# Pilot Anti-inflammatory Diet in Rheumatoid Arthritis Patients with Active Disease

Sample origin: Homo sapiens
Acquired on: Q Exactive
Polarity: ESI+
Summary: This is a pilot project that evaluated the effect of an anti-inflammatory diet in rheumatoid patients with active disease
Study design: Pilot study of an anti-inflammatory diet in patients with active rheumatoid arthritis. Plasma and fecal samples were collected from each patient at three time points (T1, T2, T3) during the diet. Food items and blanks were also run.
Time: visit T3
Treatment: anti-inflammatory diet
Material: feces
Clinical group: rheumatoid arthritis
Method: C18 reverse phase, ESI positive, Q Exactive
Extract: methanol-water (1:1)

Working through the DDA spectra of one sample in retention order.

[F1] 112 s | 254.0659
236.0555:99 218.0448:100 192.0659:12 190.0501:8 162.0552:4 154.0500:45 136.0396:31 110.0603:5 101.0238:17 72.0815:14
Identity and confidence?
Likely formula C11H11NO6 ([M+H]+, ion C11H12NO6+). Class: Benzene and substituted derivatives. Confidence 1.00.
Possible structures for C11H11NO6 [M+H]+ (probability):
49% 5-(3-carboxypropanoylamino)-2-hydroxybenzoic acid, O=C(O)CCC(=O)Nc1ccc(O)c(C(=O)O)c1
12% 4-(3-carboxypropanoylamino)-2-hydroxybenzoic acid, O=C(O)CCC(=O)Nc1ccc(C(=O)O)c(O)c1
39% not listed

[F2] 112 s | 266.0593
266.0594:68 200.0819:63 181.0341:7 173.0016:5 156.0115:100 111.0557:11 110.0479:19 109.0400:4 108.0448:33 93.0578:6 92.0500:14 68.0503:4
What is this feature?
Likely formula C11H11N3O3S ([M+H]+, ion C11H12N3O3S+). Class: Benzene and substituted derivatives. Confidence 0.99.
Possible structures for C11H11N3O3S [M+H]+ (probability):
36% 5-Hydroxysulfapyridine, Nc1ccc(S(=O)(=O)Nc2ccc(O)cn2)cc1
5% Nc1ccc(S(=O)(=O)Nc2ncccc2O)cc1 (in silico)
59% not listed

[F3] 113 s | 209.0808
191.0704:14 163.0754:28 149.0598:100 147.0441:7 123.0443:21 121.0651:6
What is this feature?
Ion formula C11H13O4+; adduct and structure open. Confidence 1.00.

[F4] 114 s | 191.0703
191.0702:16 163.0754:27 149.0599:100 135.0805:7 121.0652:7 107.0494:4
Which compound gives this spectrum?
Ion formula C11H11O3+; adduct and structure open. Confidence 1.00.

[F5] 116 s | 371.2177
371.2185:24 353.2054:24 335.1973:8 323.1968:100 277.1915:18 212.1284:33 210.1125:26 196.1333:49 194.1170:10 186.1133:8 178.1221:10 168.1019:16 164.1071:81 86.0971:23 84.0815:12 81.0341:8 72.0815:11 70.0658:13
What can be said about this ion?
Tentative composition C18H31N2O6+. Confidence 0.59.

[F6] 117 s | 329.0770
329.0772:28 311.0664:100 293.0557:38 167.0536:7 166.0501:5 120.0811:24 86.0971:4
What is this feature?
Likely formula C16H12N2O6 ([M+H]+, ion C16H13N2O6+). Confidence 0.90.
Possible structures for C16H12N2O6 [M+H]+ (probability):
21% Actinocin, Cc1c2oc3c(C)ccc(C(=O)O)c3nc-2c(C(=O)O)c(N)c1=O
11% O=C(O)c1cc(N=CC=Nc2ccc(O)c(C(=O)O)c2)ccc1O
7% O=C(O)c1cccc(N=CC=Nc2cccc(C(=O)O)c2O)c1O
6% O=C(O)c1cc(C=NN=Cc2ccc(O)c(C(=O)O)c2)ccc1O
55% not listed

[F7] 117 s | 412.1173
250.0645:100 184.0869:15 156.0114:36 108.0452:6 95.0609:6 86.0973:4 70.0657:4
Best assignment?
Likely formula C17H21N3O7S ([M+H]+, ion C17H22N3O7S+). Confidence 0.97.
Possible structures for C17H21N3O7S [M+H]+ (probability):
25% O=S(=O)(Nc1ccccn1)c1ccc(NC2OC(CO)C(O)C(O)C2O)cc1
5% Nc1ccc(S(=O)(=O)N(c2ccccn2)C2OC(CO)C(O)C(O)C2O)cc1 (in silico)
70% not listed

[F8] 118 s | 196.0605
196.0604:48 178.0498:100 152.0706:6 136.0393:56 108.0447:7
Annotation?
Likely formula C9H9NO4 ([M+H]+, ion C9H10NO4+). Confidence 0.97.

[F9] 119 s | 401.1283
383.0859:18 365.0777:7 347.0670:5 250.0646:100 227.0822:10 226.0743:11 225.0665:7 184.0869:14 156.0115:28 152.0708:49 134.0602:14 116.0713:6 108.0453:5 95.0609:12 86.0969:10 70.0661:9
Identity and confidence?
Likely formula C19H20N4O4S ([M+H]+, ion C19H21N4O4S+). Confidence 0.95.
Possible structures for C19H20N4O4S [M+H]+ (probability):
22% Cc1ncc(CO)c(CNc2ccc(S(=O)(=O)Nc3ccccn3)cc2)c1O (in silico)
78% not listed

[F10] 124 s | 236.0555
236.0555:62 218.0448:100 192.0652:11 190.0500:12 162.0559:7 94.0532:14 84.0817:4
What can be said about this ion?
Ion formula C11H10NO5+; adduct and structure open. Confidence 1.00.

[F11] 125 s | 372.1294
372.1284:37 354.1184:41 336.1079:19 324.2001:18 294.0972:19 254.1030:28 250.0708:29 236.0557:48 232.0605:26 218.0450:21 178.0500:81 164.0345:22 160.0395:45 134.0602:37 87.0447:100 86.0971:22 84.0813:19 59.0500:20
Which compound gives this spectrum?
Likely formula C16H21NO9 ([M+H]+, ion C16H22NO9+). Confidence 0.94.

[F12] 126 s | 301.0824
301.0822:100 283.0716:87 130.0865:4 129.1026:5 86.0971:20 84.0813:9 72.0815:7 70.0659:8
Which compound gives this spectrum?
Likely formula C15H12N2O5 ([M+H]+, ion C15H13N2O5+). Confidence 0.82.
Possible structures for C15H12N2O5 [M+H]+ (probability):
27% CN(C)c1ccc2nc3c(C(=O)O)cc(=O)c(O)c-3oc2c1
9% CC(=O)c1cc(N=Nc2ccc(O)c(C(=O)O)c2)ccc1O
7% 5-[[4-(carboxymethyl)phenyl]diazenyl]-2-hydroxybenzoic acid, O=C(O)Cc1ccc(N=Nc2ccc(O)c(C(=O)O)c2)cc1
57% not listed

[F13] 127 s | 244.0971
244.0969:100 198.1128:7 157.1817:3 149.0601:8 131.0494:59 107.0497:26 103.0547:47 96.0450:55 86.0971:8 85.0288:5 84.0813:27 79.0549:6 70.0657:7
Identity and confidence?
Ion formula C14H14NO3+; adduct and structure open. Confidence 0.94.
Possible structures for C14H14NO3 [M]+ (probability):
30% 2-(3-hydroxypyridin-1-ium-1-yl)-3-phenylpropanoate, O=C(O)C(Cc1ccccc1)[n+]1cccc(O)c1
70% not listed

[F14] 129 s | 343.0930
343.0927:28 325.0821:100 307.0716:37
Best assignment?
Ion formula C17H15N2O6+; adduct and structure open. Confidence 0.95.

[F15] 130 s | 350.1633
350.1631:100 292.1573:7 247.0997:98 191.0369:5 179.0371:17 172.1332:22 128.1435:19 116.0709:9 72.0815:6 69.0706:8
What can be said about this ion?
Likely formula C18H24ClN3O2 ([M+H]+, ion C18H25ClN3O2+). Class: Quinolines and derivatives. Confidence 0.99.
Possible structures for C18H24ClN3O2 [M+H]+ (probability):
19% CCN(CCCC(C)Nc1ccnc2cc(Cl)ccc12)CC(=O)O (in silico)
81% not listed

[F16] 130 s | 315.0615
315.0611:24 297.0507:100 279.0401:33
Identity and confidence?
Likely formula C15H10N2O6 ([M+H]+, ion C15H11N2O6+). Confidence 0.96.

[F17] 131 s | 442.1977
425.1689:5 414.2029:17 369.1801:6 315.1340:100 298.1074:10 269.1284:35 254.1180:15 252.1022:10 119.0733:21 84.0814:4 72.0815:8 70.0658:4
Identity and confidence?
Likely formula C23H27N3O6 ([M+H]+, ion C23H28N3O6+). Class: Carboxylic acids and derivatives. Confidence 0.99.
Possible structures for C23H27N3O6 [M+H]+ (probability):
17% CC(C)C1NC(=O)C(N)Cc2ccc(O)c(c2)Oc2ccc(cc2)CC(C(=O)O)NC1=O (in silico)
83% not listed

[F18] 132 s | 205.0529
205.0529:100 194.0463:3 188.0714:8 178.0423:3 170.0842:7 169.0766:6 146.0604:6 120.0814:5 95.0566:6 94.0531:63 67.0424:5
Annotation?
C11H10ClN2+ fits the precursor and fragments; [M+H]+ of C11H9ClN2. Structure not assigned.

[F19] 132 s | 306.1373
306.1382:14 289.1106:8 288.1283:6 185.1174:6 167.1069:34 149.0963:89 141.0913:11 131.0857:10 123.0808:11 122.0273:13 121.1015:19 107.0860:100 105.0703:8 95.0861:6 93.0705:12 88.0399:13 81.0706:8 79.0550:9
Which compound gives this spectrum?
Likely formula C13H23NO5S ([M+H]+, ion C13H24NO5S+). Class: Carboxylic acids and derivatives. Confidence 0.92.

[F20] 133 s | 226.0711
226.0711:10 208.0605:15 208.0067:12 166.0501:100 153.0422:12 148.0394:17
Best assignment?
Likely formula C10H11NO5 ([M+H]+, ion C10H12NO5+). Class: Carboxylic acids and derivatives. Confidence 0.99.
Possible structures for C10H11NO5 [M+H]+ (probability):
20% O=C(O)CCNc1cc(C(=O)O)ccc1O (in silico)
80% not listed
